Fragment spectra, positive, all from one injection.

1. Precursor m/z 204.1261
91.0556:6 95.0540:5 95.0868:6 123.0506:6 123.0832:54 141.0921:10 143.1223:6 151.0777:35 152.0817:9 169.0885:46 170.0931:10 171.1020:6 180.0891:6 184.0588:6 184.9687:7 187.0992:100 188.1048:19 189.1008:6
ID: C9H18NO4+; most likely C9H14O4 as [M+NH4]+. No structure assigned. It comes off at 2.2 min.
Annotated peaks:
- 91.0556 = C7H7+ (C2H11NO4 lost)
- 95.0868 = C7H11+ (C2H7NO4 lost)
- 123.0832 = C8H11O+ (CH7NO3 lost)
- 141.0921 = C8H13O2+ (CH5NO2 lost)
- 151.0777 = C9H11O2+ (2 H2O + NH3 lost)
- 169.0885 = C9H13O3+ (H2O + NH3 lost)
- 187.0992 = C9H15O4+ (NH3 lost)

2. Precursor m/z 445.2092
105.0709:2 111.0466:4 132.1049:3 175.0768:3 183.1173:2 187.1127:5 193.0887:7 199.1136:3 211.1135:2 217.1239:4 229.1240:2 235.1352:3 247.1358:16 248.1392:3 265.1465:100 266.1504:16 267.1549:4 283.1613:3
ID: [M+H]+ of C21H32O10; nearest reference CC(C=CC1(O)C2(C)COC1(C)CC(OC1OC(CO)C(O)C(O)C1O)C2)=CC(=O)O, or a close isomer. Belongs to Lipids and lipid-like molecules / Prenol lipids. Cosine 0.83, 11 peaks. It comes off at 2.5 min.
Annotated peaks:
- 111.0466 = C6H7O2+
- 187.1127 = C13H15O+
- 193.0887 = C11H13O3+
- 199.1136 = C14H15O+
- 211.1135 = C15H15O+
- 217.1239 = C14H17O2+
- 229.1240 = C15H17O2+
- 235.1352 = C14H19O3+
- 247.1358 = C15H19O3+ (C6H14O7 lost)
- 265.1465 = C15H21O4+ (C6H12O6 lost)

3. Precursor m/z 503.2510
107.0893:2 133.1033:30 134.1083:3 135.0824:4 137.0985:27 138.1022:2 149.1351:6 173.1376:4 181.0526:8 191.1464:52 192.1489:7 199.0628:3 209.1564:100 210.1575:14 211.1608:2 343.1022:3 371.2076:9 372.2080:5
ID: C24H39O11+; most likely C24H38O11 as [M+H]+. No structure assigned. Class: Fatty Acyls. It comes off at 2.8 min.
Ranked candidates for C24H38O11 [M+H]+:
- 0.25 CC1=C(C=CC(C)OC2OC(COC3OCC(O)C(O)C3O)C(O)C(O)C2O)C(C)(C)CC(=O)C1
- 0.07 CC1=CC(=O)CC(C)(C)C1C=CC(C)OC1OC(COC2OC(CO)C(O)C2O)C(O)C(O)C1O
- 0.05 CC1=C(C=CC(C)OC2OC(CO)C(O)C(O)C2OC2OCC(O)(CO)C2O)C(C)(C)CC(=O)C1
- 0.03 3-Oxo-alpha-ionol 9-[apiosyl-(1->6)-glucoside], CC1=CC(=O)CC(C)(C)C1C=CC(C)OC1OC(COC2OCC(O)(CO)C2O)C(O)C(O)C1O
- 0.60 other
Annotated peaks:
- 133.1033 = C10H13+
- 135.0824 = C9H11O+
- 137.0985 = C9H13O+
- 149.1351 = C11H17+
- 181.0526 = C9H9O4+
- 191.1464 = C13H19O+
- 209.1564 = C13H21O2+
- 371.2076 = C19H31O7+ (C5H8O4 lost)

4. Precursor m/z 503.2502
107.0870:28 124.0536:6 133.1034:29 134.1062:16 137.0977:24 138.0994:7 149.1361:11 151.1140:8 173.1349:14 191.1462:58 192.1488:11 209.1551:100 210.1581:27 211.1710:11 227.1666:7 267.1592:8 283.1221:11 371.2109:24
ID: Composition C24H39O11+; not identified further. It comes off at 2.9 min.
Ranked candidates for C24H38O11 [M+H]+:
- 0.19 CC1=C(C=CC(C)OC2OC(COC3OCC(O)C(O)C3O)C(O)C(O)C2O)C(C)(C)CC(=O)C1
- 0.14 CC1=C(C=CC(C)OC2OC(CO)C(O)C(O)C2OC2OCC(O)(CO)C2O)C(C)(C)CC(=O)C1
- 0.67 other
Annotated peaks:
- 107.0870 = C8H11+
- 133.1034 = C10H13+
- 137.0977 = C9H13O+
- 151.1140 = C10H15O+
- 173.1349 = C13H17+
- 191.1462 = C13H19O+
- 209.1551 = C13H21O2+
- 211.1710 = C13H23O2+
- 227.1666 = C13H23O3+
- 267.1592 = C15H23O4+
- 283.1221 = C14H19O6+
- 371.2109 = C19H31O7+ (C5H8O4 lost)

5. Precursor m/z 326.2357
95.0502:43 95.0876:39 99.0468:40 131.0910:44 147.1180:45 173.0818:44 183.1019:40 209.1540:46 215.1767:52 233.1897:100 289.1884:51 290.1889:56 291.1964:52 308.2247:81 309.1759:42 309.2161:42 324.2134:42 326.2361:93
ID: Composition C18H32NO4+; not identified further. It comes off at 3.6 min.
Annotated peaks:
- 95.0502 = C6H7O+
- 95.0876 = C7H11+
- 147.1180 = C11H15+ (C7H17NO4 lost)
- 173.0818 = C8H13O4+ (C10H19N lost)
- 183.1019 = C10H15O3+ (C8H17NO lost)
- 209.1540 = C13H21O2+ (C5H11NO2 lost)
- 233.1897 = C16H25O+ (C2H7NO3 lost)
- 291.1964 = C18H27O3+ (H2O + NH3 lost)
- 308.2247 = C18H30NO3+ (H2O lost)
- 326.2361 = C18H32NO4+ (precursor)

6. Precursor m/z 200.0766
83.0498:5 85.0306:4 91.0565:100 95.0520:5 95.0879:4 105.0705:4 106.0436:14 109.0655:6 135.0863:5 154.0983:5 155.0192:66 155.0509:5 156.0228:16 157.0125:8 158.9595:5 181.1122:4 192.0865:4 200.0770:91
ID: Composition C9H14NO2S+; not identified further. Class: Benzene and substituted derivatives. It comes off at 3.7 min.
Annotated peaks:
- 83.0498 = C5H7O+ (C4H7NOS lost)
- 85.0306 = C4H5O2+ (C5H9NS lost)
- 91.0565 = C7H7+ (C2H7NO2S lost)
- 95.0879 = C7H11+ (C2H3NO2S lost)
- 105.0705 = C8H9+ (CH5NO2S lost)
- 109.0655 = C7H9O+ (C2H5NOS lost)
- 200.0770 = C9H14NO2S+ (precursor)

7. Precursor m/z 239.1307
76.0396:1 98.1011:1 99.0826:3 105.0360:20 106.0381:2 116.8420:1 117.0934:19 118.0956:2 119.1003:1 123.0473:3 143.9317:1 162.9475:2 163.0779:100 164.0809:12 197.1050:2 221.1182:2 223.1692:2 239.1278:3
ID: C13H19O4+; most likely C13H18O4 as [M+H]+. No structure assigned. Class: Benzene and substituted derivatives. It comes off at 4.1 min.
Ranked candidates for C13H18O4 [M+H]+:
- 0.30 1-(2-hydroxypropoxy)propan-2-yl benzoate, CC(O)COCC(C)OC(=O)c1ccccc1
- 0.12 3-(3-hydroxypropoxy)propyl benzoate, O=C(OCCCOCCCO)c1ccccc1
- 0.06 2-(2-hydroxypropoxy)propyl benzoate, CC(O)COC(C)COC(=O)c1ccccc1
- 0.06 1-(1-hydroxypropan-2-yloxy)propan-2-yl benzoate, CC(CO)OCC(C)OC(=O)c1ccccc1
- 0.03 2-(1-hydroxypropan-2-yloxy)propyl benzoate, CC(CO)OC(C)COC(=O)c1ccccc1
- 0.43 other
Annotated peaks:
- 105.0360 = C7H5O+ (C6H14O3 lost)
- 117.0934 = C6H13O2+ (C7H6O2 lost)
- 163.0779 = C10H11O2+ (C3H8O2 lost)
- 239.1278 = C13H19O4+ (precursor)

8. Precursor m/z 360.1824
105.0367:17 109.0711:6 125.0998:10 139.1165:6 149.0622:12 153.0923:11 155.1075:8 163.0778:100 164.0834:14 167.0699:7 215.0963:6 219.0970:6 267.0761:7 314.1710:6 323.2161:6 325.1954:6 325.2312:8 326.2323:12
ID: Composition C20H26NO5+; not identified further. It comes off at 4.5 min.
Annotated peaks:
- 149.0622 = C9H9O2+
- 153.0923 = C9H13O2+
- 155.1075 = C9H15O2+
- 163.0778 = C10H11O2+ (C10H15NO3 lost)
- 167.0699 = C9H11O3+ (C11H15NO2 lost)

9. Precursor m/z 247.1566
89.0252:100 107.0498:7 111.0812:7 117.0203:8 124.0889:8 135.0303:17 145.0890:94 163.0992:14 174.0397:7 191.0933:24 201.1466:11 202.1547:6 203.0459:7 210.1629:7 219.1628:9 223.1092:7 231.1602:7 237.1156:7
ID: C12H23O5+; most likely C12H22O5 as [M+H]+. No structure assigned. It comes off at 4.8 min.
Ranked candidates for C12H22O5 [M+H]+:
- 0.19 dibutyl (s)-malate, CCCCOC(=O)CC(O)C(=O)OCCCC
- 0.06 butyl 2-(2-butoxy-2-oxoethoxy)acetate, CCCCOC(=O)COCC(=O)OCCCC
- 0.75 other
Annotated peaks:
- 89.0252 = C3H5O3+ (C9H18O2 lost)
- 107.0498 = C7H7O+ (C5H16O4 lost)
- 111.0812 = C7H11O+ (C5H12O4 lost)
- 117.0203 = C4H5O4+ (C8H18O lost)
- 135.0303 = C4H7O5+ (C8H16 lost)
- 163.0992 = C7H15O4+ (C5H8O lost)
- 191.0933 = C8H15O5+ (C4H8 lost)
- 219.1628 = C11H23O4+ (CO lost)

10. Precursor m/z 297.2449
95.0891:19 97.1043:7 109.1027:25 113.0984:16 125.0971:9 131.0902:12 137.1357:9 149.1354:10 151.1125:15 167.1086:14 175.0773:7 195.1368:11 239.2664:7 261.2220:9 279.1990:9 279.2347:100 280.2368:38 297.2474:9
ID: Composition C18H33O3+; not identified further. It comes off at 4.9 min.
Annotated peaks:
- 109.1027 = C8H13+ (C10H20O3 lost)
- 113.0984 = C7H13O+ (C11H20O2 lost)
- 125.0971 = C8H13O+ (C10H20O2 lost)
- 149.1354 = C11H17+ (C7H16O3 lost)
- 151.1125 = C10H15O+ (C8H18O2 lost)
- 167.1086 = C10H15O2+ (C8H18O lost)
- 261.2220 = C18H29O+ (2 H2O lost)
- 279.2347 = C18H31O2+ (H2O lost)
- 297.2474 = C18H33O3+ (precursor)

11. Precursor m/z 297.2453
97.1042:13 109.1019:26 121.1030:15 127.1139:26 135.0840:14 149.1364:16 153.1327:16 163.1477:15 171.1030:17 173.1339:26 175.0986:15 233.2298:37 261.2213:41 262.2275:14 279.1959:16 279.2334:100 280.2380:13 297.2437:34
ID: Composition C18H33O3+; not identified further. It comes off at 4.9 min.
Annotated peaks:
- 109.1019 = C8H13+ (C10H20O3 lost)
- 121.1030 = C9H13+ (C9H20O3 lost)
- 127.1139 = C8H15O+ (C10H18O2 lost)
- 171.1030 = C9H15O3+ (C9H18 lost)
- 233.2298 = C17H29+ (CH2O2 + H2O lost)
- 261.2213 = C18H29O+ (2 H2O lost)
- 279.2334 = C18H31O2+ (H2O lost)
- 297.2437 = C18H33O3+ (precursor)

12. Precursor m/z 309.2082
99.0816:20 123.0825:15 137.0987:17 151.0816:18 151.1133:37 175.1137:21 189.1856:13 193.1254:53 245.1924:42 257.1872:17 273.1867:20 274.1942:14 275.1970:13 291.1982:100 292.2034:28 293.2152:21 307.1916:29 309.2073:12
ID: Composition C18H29O4+; not identified further. It comes off at 5.3 min.
Annotated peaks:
- 99.0816 = C6H11O+
- 123.0825 = C8H11O+ (C10H18O3 lost)
- 137.0987 = C9H13O+ (C9H16O3 lost)
- 151.1133 = C10H15O+ (C8H14O3 lost)
- 175.1137 = C12H15O+ (C6H14O3 lost)
- 189.1856 = C11H25O2+ (C7H4O2 lost)
- 193.1254 = C12H17O2+ (C6H12O2 lost)
- 245.1924 = C17H25O+ (CH2O2 + H2O lost)
- 273.1867 = C18H25O2+ (2 H2O lost)
- 291.1982 = C18H27O3+ (H2O lost)
- 309.2073 = C18H29O4+ (precursor)

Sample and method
Organism: Homo sapiens
Instrument: maXis
Preparation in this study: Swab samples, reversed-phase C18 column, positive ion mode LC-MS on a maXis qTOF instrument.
Method: C18 column, positive mode, maXis
Material: swab, ear
Project: Surferbiome Morocco
Tags: surferbiome, americangut
